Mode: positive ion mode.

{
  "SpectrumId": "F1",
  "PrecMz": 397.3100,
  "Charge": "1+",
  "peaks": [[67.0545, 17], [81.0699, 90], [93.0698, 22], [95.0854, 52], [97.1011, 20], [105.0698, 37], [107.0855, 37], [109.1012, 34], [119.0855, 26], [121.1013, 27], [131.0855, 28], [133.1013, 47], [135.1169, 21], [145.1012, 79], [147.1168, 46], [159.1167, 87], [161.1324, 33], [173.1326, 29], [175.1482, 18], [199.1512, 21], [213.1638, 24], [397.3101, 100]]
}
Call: The ion is C27H41O2+. Likely class: Steroids and steroid derivatives. Retention 280 s.
Annotated peaks: 67.0545: C5H7+ | 81.0699: C6H9+ | 93.0698: C7H9+ | 95.0854: C7H11+ | 97.1011: C7H13+ | 105.0698: C8H9+ | 107.0855: C8H11+ | 109.1012: C8H13+ | 119.0855: C9H11+ | 121.1013: C9H13+ | 131.0855: C10H11+ | 133.1013: C10H13+ | 135.1169: C10H15+ | 145.1012: C11H13+ | 147.1168: C11H15+ | 159.1167: C12H15+ | 161.1324: C12H17+ | 173.1326: C13H17+ | 175.1482: C13H19+ | 213.1638: C16H21+ | 397.3101: precursor

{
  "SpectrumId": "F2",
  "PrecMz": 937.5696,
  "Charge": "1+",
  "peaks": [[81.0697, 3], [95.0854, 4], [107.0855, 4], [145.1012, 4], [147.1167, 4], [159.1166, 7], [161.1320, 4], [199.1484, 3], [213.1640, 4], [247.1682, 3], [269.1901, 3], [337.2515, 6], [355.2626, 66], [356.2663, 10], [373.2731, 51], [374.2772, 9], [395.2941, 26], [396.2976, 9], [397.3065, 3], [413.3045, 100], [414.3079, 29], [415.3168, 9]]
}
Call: Not annotated. Retention 265 s.

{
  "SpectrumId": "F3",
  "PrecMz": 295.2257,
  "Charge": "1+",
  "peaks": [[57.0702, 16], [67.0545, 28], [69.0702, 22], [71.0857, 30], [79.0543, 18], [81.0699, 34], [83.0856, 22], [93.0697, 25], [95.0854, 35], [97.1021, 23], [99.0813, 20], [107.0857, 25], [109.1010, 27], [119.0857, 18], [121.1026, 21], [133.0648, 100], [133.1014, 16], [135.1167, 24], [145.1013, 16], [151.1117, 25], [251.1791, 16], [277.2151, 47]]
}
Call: Ion C18H31O3+, likely [M+H]+ of C18H30O3; structure open. Retention 286 s.
Annotated peaks: 57.0702: C4H9+ | 67.0545: C5H7+ | 69.0702: C5H9+ | 71.0857: C5H11+ | 79.0543: C6H7+ | 81.0699: C6H9+ | 83.0856: C6H11+ | 93.0697: C7H9+ | 95.0854: C7H11+ | 97.1021: C7H13+ | 99.0813: C6H11O+ | 107.0857: C8H11+ | 109.1010: C8H13+ | 119.0857: C9H11+ | 133.0648: C9H9O+ | 133.1014: C10H13+ | 135.1167: C10H15+ | 145.1013: C11H13+ | 151.1117: C10H15O+ | 277.2151: C18H29O2+ (H2O lost)

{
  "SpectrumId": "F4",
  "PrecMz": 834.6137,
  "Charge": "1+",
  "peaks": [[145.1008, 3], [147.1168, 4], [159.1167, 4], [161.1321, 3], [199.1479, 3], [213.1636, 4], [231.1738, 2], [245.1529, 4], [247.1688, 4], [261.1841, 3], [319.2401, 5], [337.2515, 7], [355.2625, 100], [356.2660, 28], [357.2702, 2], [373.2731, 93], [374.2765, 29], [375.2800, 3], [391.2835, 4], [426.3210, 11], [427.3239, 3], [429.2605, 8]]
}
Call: Formula C24H40O5, ion [2M+NH4]+. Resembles cholic acid (OC1CC2C(C(O)CC3CC(O)CCC32C)C2CCC(C(C)CCC(=O)O)C12C) but not peak for peak; possibly an isomer. Class: Lipids and lipid-like molecules > Steroids and steroid derivatives. Retention 278 s.
Annotated peaks: 213.1636: C16H21+ | 245.1529: C16H21O2+ | 319.2401: C24H31+ | 337.2515: C24H33O+ | 355.2625: C24H35O2+ | 373.2731: C24H37O3+ | 391.2835: C24H39O4+ | 426.3210: C24H44NO5+

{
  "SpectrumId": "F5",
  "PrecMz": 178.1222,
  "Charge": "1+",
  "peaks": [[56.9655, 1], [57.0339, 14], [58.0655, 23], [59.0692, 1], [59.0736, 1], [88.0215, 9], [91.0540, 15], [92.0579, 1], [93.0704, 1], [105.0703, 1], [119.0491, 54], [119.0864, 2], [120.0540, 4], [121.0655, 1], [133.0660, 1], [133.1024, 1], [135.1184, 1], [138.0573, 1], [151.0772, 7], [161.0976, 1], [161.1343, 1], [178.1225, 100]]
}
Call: The ion is C11H16NO+. Retention 271 s.
Annotated peaks: 57.0339: C3H5O+ | 58.0655: C3H8N+ | 91.0540: C7H7+ (C4H9NO lost) | 119.0491: C8H7O+ (C3H9N lost) | 178.1225: precursor
Ranked candidates for C11H16NO [M]+: 0.28 (3-formylphenyl)methyl-trimethylazanium, C[N+](C)(C)Cc1cccc(C=O)c1 | 0.27 (2-formylphenyl)methyl-trimethylazanium, C[N+](C)(C)Cc1ccccc1C=O | 0.16 trimethyl(phenacyl)azanium, C[N+](C)(C)CC(=O)c1ccccc1 | 0.04 (4-formylphenyl)methyl-trimethylazanium, C[N+](C)(C)Cc1ccc(C=O)cc1 | 0.25 other

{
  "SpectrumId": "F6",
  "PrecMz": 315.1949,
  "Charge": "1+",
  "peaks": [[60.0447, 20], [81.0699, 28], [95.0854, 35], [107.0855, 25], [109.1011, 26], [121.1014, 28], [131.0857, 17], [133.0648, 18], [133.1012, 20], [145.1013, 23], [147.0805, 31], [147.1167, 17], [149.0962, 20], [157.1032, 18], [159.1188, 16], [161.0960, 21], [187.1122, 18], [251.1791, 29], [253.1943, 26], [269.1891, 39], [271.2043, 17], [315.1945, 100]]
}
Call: The ion is C20H27O3+. Retention 279 s.
Annotated peaks: 81.0699: C6H9+ | 95.0854: C7H11+ | 107.0855: C8H11+ | 109.1011: C8H13+ | 121.1014: C9H13+ | 131.0857: C10H11+ | 133.0648: C9H9O+ | 133.1012: C10H13+ | 145.1013: C11H13+ | 147.0805: C10H11O+ | 147.1167: C11H15+ | 149.0962: C10H13O+ | 161.0960: C11H13O+ | 187.1122: C13H15O+ | 251.1791: C19H23+ (CH2O2 + H2O lost) | 253.1943: C19H25+ (CH2O3 lost) | 269.1891: C19H25O+ (CH2O2 lost) | 271.2043: C19H27O+ (CO2 lost) | 315.1945: precursor

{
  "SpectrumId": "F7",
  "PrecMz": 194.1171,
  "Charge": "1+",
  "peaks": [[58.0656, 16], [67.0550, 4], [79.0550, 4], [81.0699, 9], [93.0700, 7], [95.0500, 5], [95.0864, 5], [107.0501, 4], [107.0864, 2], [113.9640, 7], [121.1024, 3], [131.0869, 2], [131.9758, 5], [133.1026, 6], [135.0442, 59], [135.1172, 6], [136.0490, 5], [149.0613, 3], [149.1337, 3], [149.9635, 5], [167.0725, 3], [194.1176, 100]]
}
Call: The ion is C11H16NO2+. Retention 292 s.
Annotated peaks: 58.0656: C3H8N+ | 67.0550: C5H7+ | 79.0550: C6H7+ | 81.0699: C6H9+ | 93.0700: C7H9+ | 95.0500: C6H7O+ (C5H9NO lost) | 95.0864: C7H11+ (C4H5NO2 lost) | 107.0501: C7H7O+ (C4H9NO lost) | 121.1024: C9H13+ (C2H3NO2 lost) | 135.0442: C8H7O2+ (C3H9N lost) | 135.1172: C10H15+ (CHNO2 lost) | 194.1176: precursor
Ranked candidates for C11H16NO2 [M]+: 0.30 (4-carboxyphenyl)methyl-trimethylazanium, C[N+](C)(C)Cc1ccc(C(=O)O)cc1 | 0.70 other

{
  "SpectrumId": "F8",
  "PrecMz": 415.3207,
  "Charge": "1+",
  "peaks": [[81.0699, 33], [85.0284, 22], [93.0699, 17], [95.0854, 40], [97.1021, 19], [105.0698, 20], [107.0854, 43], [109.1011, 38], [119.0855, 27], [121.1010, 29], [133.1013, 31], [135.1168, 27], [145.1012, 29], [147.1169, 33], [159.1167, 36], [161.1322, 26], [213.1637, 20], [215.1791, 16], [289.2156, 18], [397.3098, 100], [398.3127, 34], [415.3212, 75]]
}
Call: The ion is C27H43O3+. Likely class: Steroids and steroid derivatives. Retention 280 s.
Annotated peaks: 81.0699: C6H9+ | 85.0284: C4H5O2+ | 93.0699: C7H9+ | 95.0854: C7H11+ | 97.1021: C7H13+ | 105.0698: C8H9+ | 107.0854: C8H11+ | 109.1011: C8H13+ | 119.0855: C9H11+ | 121.1010: C9H13+ | 133.1013: C10H13+ | 135.1168: C10H15+ | 145.1012: C11H13+ | 147.1169: C11H15+ | 159.1167: C12H15+ | 161.1322: C12H17+ | 213.1637: C16H21+ | 215.1791: C16H23+ | 289.2156: C19H29O2+ | 397.3098: C27H41O2+ (H2O lost) | 415.3212: precursor

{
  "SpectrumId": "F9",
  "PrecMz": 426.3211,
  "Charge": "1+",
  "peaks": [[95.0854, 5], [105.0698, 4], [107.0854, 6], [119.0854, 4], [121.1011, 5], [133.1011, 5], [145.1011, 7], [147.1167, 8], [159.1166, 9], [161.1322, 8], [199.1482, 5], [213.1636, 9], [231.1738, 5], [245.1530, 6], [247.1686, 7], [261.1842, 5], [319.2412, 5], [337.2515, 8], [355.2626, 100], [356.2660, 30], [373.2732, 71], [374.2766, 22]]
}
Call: Neutral formula C24H40O5 ([M+NH4]+); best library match cholic acid, SMILES CC(CCC(=O)O)C1CCC2C3C(O)CC4CC(O)CCC4(C)C3CC(O)C12C. Belongs to Lipids and lipid-like molecules > Steroids and steroid derivatives. Retention 276 s.
Annotated peaks: 95.0854: C7H11+ | 105.0698: C8H9+ | 107.0854: C8H11+ | 119.0854: C9H11+ | 121.1011: C9H13+ | 133.1011: C10H13+ | 145.1011: C11H13+ | 147.1167: C11H15+ | 159.1166: C12H15+ | 161.1322: C12H17+ | 199.1482: C15H19+ | 213.1636: C16H21+ | 337.2515: C24H33O+ (H11NO4 lost) | 355.2626: C24H35O2+ (H9NO3 lost) | 373.2732: C24H37O3+ (2 H2O + NH3 lost)

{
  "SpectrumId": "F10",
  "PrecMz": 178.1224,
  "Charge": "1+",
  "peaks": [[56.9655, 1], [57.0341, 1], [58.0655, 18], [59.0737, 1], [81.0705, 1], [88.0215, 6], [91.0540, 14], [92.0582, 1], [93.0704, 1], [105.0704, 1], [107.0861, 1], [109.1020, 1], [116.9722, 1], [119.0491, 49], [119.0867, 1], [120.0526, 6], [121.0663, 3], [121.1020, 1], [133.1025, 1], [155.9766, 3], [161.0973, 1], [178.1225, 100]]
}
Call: The ion is C11H16NO+. Retention 283 s.
Annotated peaks: 58.0655: C3H8N+ | 91.0540: C7H7+ (C4H9NO lost) | 119.0491: C8H7O+ (C3H9N lost) | 178.1225: precursor
Ranked candidates for C11H16NO [M]+: 0.28 (3-formylphenyl)methyl-trimethylazanium, C[N+](C)(C)Cc1cccc(C=O)c1 | 0.27 (2-formylphenyl)methyl-trimethylazanium, C[N+](C)(C)Cc1ccccc1C=O | 0.16 trimethyl(phenacyl)azanium, C[N+](C)(C)CC(=O)c1ccccc1 | 0.04 (4-formylphenyl)methyl-trimethylazanium, C[N+](C)(C)Cc1ccc(C=O)cc1 | 0.25 other

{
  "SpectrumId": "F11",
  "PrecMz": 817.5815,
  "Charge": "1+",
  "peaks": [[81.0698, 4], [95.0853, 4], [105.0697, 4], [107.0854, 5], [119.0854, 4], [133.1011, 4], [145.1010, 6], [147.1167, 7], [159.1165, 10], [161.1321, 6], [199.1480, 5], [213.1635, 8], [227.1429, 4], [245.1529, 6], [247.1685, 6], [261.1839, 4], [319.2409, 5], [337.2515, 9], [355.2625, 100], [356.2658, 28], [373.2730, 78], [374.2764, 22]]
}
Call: The ion is C48H81O10+. Likely class: Steroids and steroid derivatives. Retention 266 s.
Annotated peaks: 107.0854: C8H11+ | 133.1011: C10H13+ | 145.1010: C11H13+ | 147.1167: C11H15+ | 159.1165: C12H15+ | 161.1321: C12H17+ | 199.1480: C15H19+ | 213.1635: C16H21+ | 245.1529: C16H21O2+ | 247.1685: C16H23O2+ | 261.1839: C17H25O2+ | 319.2409: C24H31+ | 337.2515: C24H33O+ | 355.2625: C24H35O2+ | 373.2730: C24H37O3+
Ranked candidates for C24H40O5 [2M+H]+: 0.30 cholic acid, CC(CCC(=O)O)C1CCC2C3C(O)CC4CC(O)CCC4(C)C3CC(O)C12C | 0.70 other

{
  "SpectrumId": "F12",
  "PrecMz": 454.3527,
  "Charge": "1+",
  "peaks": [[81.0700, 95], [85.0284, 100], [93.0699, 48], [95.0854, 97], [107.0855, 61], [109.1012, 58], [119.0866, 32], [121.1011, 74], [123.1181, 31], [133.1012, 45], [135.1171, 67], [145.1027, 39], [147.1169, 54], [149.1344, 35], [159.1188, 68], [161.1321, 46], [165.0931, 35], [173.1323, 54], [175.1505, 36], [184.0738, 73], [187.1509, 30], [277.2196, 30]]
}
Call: acylcarnitine; CAR 19:2;O; C26H47NO5; [M+H]+. Retention 274 s.
Annotated peaks: 81.0700: C6H9+ | 85.0284: C4H5O2+ | 93.0699: C7H9+ | 95.0854: C7H11+ | 107.0855: C8H11+ | 109.1012: C8H13+ | 119.0866: C9H11+ | 121.1011: C9H13+ | 133.1012: C10H13+ | 135.1171: C10H15+ | 147.1169: C11H15+ | 161.1321: C12H17+ | 173.1323: C13H17+

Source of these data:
Source: Mus musculus
MS platform: Q-Exactive
Preparation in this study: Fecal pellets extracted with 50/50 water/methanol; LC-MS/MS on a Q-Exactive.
Medium: high-fat diet
Material: feces
Dose: 4 weeks
Genotype: LDLR knockout
Latitude and longitude as deposited: 32.84 N, 117.26 W
Time: collection 6
Extract: 50/50 water/methanol
Setting: On counter
Treatment: room air control
Cage: 11
Data set: Mouse Fecal Metabolites
Repository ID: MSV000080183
